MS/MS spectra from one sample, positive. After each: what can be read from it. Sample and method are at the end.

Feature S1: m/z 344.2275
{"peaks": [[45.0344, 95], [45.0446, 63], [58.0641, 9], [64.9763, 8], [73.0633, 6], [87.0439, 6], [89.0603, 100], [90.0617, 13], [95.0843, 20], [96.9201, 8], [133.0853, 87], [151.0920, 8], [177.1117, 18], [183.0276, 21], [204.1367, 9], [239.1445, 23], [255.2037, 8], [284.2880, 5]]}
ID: heptaethylene glycol, OCCOCCOCCOCCOCCOCCOCCO; C14H30O8, [M+NH4]+. No standard was run. Confidence 0.93.
Chance of each structure for C14H30O8 [M+NH4]+: heptaethylene glycol, OCCOCCOCCOCCOCCOCCOCCO, p=93%; something else, p=7%

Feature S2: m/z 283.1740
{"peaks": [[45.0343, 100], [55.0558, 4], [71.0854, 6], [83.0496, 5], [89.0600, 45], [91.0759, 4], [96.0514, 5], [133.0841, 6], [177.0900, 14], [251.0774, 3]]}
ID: Hexaethylene glycol, OCCOCCOCCOCCOCCOCCO; C12H26O7, [M+H]+. No standard was run. Confidence 0.95.
Chance of each structure for C12H26O7 [M+H]+: Hexaethylene glycol, OCCOCCOCCOCCOCCOCCO, p=95%; something else, p=5%

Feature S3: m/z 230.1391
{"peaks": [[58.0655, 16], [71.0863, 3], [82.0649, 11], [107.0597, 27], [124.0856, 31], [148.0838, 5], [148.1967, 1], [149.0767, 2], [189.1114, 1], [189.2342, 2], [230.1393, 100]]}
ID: The ion is C12H16N5+. Likely class: Diazines. Confidence 0.93.

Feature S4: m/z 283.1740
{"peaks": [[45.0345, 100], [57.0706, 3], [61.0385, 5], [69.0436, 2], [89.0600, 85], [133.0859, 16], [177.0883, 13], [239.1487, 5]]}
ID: Hexaethylene glycol, OCCOCCOCCOCCOCCOCCO; C12H26O7, [M+H]+. No standard was run. Likely class: Organooxygen compounds. Confidence 0.96.
Chance of each structure for C12H26O7 [M+H]+: Hexaethylene glycol, OCCOCCOCCOCCOCCOCCO, p=96%; something else, p=4%

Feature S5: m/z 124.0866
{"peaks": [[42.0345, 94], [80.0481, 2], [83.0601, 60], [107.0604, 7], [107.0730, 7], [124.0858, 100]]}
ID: The ion is C6H10N3+. Confidence 1.00.

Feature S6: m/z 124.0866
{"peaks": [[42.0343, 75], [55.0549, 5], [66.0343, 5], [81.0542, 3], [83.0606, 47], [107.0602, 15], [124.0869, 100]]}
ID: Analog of 2,3,5-Trimethylpyrazine (Cc1cnc(C)c(C)n1); mass difference +0.9952, +N -CH. So [M+H]+ of C6H9N3. The link is tentative.

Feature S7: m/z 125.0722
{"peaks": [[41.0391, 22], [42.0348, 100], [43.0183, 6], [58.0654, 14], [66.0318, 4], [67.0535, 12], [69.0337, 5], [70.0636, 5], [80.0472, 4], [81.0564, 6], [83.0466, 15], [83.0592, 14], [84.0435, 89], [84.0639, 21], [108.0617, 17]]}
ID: The ion is C6H9N2O+. Confidence 0.91.

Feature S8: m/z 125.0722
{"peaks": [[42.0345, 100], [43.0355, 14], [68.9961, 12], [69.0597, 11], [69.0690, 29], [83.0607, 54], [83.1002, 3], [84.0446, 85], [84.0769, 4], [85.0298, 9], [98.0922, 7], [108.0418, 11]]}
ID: The ion is C6H9N2O+. Confidence 0.91.

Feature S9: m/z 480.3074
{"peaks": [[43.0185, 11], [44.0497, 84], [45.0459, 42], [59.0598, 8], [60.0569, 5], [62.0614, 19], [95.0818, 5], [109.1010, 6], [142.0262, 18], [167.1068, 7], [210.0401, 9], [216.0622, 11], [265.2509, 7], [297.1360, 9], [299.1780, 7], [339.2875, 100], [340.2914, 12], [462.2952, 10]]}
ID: LPE 18:1, C23H46NO7P, [M+H]+; lysophosphatidylethanolamine by its class-specific fragments.

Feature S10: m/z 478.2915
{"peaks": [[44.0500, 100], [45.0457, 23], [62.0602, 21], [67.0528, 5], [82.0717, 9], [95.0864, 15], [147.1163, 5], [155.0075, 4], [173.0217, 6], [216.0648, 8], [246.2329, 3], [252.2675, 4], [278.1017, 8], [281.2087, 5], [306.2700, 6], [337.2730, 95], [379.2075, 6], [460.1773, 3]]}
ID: Fragments are those of a lysophosphatidylethanolamine. Mass fits LPE 18:2, C23H44NO7P, as [M+H]+.

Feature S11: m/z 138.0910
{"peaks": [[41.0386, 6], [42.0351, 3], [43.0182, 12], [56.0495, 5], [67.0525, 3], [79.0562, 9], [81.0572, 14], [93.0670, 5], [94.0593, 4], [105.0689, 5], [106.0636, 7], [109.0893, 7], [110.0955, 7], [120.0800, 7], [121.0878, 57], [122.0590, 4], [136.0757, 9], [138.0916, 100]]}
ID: The ion is C8H12NO+. Confidence 1.00.
Chance of each structure: 2,4,6-Trimethylpyridine 1-oxide, Cc1cc(C)[n+]([O-])c(C)c1 as [M+H]+, p=24%; 1-hydroxy-2,4,5-trimethylpyridin-1-ium, Cc1cc(C)[n+](O)cc1C as [M]+, p=13%; 1-hydroxy-2,3,6-trimethylpyridin-1-ium, Cc1ccc(C)[n+](O)c1C as [M]+, p=9%; 1-hydroxy-2,3,4-trimethylpyridin-1-ium, Cc1cc[n+](O)c(C)c1C as [M]+, p=7%; 2,3,5-trimethyl-1-oxidopyridin-1-ium, Cc1cc(C)c(C)[n+]([O-])c1 as [M+H]+, p=4%; something else, p=43%

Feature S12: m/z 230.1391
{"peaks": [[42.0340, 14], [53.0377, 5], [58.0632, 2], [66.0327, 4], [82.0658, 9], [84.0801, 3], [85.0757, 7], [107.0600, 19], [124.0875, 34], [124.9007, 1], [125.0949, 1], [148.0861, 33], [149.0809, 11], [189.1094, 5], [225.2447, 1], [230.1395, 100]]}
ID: The ion is C12H16N5+. Confidence 0.94.

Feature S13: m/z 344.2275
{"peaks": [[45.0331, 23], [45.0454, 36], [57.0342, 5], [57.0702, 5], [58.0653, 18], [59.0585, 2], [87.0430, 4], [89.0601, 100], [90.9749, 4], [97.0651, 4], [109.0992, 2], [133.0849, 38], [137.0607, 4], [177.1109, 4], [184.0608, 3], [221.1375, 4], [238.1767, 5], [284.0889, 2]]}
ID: heptaethylene glycol, OCCOCCOCCOCCOCCOCCOCCO; C14H30O8, [M+NH4]+. No standard was run. Likely class: Organooxygen compounds. Confidence 0.94.
Chance of each structure for C14H30O8 [M+NH4]+: heptaethylene glycol, OCCOCCOCCOCCOCCOCCOCCO, p=94%; something else, p=6%

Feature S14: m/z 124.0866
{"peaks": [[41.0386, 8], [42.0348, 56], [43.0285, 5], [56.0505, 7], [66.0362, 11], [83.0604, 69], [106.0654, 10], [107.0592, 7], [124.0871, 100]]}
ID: The ion is C6H10N3+. Confidence 1.00.

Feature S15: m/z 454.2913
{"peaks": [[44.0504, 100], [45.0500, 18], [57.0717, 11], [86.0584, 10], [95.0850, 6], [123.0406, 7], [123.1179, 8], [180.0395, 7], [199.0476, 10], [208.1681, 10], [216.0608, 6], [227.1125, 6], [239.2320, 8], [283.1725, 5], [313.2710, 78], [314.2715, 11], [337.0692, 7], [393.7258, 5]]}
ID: [M+H]+ of LPE 16:0, C21H44NO7P (rule-based lipid annotation). The spectrum gives chain length, not branching or attachment site.

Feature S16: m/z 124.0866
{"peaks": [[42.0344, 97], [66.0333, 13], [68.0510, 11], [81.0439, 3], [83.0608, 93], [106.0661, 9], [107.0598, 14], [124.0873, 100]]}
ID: The ion is C6H10N3+. Confidence 1.00.

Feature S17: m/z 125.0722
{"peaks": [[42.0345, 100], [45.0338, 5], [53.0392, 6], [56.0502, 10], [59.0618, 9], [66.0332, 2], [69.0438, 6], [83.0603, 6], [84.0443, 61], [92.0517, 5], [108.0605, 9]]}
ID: The ion is C6H9N2O+. Confidence 0.91.

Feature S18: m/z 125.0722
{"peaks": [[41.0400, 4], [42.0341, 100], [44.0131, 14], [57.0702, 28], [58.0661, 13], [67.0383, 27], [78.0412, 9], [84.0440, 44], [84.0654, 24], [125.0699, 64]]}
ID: The ion is C6H9N2O+. Confidence 0.91.

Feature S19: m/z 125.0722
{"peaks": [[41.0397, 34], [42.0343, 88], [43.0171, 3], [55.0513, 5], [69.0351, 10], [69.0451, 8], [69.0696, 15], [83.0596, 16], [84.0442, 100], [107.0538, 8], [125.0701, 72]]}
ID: The ion is C6H9N2O+. Confidence 0.91.

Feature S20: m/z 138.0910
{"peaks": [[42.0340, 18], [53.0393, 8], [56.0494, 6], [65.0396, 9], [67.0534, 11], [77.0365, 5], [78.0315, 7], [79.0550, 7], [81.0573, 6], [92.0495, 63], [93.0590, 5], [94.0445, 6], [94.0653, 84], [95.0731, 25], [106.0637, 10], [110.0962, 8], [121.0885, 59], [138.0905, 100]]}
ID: The ion is C8H12NO+. Confidence 1.00.
Chance of each structure for C8H12NO [M]+: 1-hydroxy-2,3,6-trimethylpyridin-1-ium, Cc1ccc(C)[n+](O)c1C, p=9%; 1-hydroxy-3,4,5-trimethylpyridin-1-ium, Cc1c[n+](O)cc(C)c1C, p=7%; 1-hydroxy-2,3,4-trimethylpyridin-1-ium, Cc1cc[n+](O)c(C)c1C, p=5%; 1-hydroxy-2,4,6-trimethylpyridin-1-ium, Cc1cc(C)[n+](O)c(C)c1, p=5%; something else, p=74%

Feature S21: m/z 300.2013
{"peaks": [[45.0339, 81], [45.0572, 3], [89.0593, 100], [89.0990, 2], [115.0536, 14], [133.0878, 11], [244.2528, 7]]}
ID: Hexaethylene glycol, OCCOCCOCCOCCOCCOCCO; C12H26O7, [M+NH4]+. No standard was run. Confidence 0.90.
Chance of each structure for C12H26O7 [M+NH4]+: Hexaethylene glycol, OCCOCCOCCOCCOCCOCCO, p=90%; something else, p=10%

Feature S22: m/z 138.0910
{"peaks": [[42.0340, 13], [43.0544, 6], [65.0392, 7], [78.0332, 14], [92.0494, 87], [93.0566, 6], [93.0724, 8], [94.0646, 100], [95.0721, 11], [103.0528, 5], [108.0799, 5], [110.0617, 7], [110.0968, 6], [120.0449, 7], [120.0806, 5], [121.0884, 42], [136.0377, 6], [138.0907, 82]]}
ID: The ion is C8H12NO+. Likely class: Pyridines and derivatives. Confidence 1.00.
Chance of each structure for C8H12NO [M]+: 1-hydroxy-2,3,6-trimethylpyridin-1-ium, Cc1ccc(C)[n+](O)c1C, p=9%; 1-hydroxy-3,4,5-trimethylpyridin-1-ium, Cc1c[n+](O)cc(C)c1C, p=7%; 1-hydroxy-2,3,4-trimethylpyridin-1-ium, Cc1cc[n+](O)c(C)c1C, p=5%; 1-hydroxy-2,4,6-trimethylpyridin-1-ium, Cc1cc(C)[n+](O)c(C)c1, p=5%; something else, p=74%

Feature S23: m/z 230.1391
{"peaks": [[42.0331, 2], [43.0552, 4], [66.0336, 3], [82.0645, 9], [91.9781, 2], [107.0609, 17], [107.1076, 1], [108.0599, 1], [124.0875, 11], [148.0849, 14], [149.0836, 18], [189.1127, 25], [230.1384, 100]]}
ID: The ion is C12H16N5+. Confidence 1.00.

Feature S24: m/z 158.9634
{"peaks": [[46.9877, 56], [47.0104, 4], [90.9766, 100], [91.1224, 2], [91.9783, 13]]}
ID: No confident match or formula.

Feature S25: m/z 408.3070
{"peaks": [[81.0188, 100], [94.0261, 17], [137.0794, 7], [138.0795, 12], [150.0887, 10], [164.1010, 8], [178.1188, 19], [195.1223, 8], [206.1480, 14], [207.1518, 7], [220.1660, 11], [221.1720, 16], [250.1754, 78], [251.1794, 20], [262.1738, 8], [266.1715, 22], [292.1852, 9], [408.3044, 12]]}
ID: Unassigned.

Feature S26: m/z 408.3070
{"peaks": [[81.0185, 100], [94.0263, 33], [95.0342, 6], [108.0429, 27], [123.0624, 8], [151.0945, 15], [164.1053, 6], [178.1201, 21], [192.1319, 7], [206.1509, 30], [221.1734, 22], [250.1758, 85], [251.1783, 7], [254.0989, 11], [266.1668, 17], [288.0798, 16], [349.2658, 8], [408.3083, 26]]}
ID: Not annotated.

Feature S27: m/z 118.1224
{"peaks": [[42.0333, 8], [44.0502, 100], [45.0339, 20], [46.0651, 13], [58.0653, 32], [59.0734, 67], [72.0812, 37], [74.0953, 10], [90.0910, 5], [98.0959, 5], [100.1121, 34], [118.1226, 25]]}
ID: Formula C6H15NO, ion [M+H]+. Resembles N,N-Diethylethanolamine (CCN(CC)CCO) but not peak for peak; possibly an isomer.

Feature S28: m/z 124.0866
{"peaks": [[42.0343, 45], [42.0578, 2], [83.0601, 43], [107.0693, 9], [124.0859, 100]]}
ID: The ion is C6H10N3+. Confidence 1.00.

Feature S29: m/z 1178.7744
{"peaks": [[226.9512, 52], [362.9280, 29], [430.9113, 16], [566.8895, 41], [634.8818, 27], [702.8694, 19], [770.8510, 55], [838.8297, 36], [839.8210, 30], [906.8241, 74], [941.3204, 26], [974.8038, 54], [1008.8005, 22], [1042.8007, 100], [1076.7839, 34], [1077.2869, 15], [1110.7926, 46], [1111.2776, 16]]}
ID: Unknown.

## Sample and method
Organism or sample type: Homo sapiens
MS platform: 6545 Q-TOF LC/MS
Study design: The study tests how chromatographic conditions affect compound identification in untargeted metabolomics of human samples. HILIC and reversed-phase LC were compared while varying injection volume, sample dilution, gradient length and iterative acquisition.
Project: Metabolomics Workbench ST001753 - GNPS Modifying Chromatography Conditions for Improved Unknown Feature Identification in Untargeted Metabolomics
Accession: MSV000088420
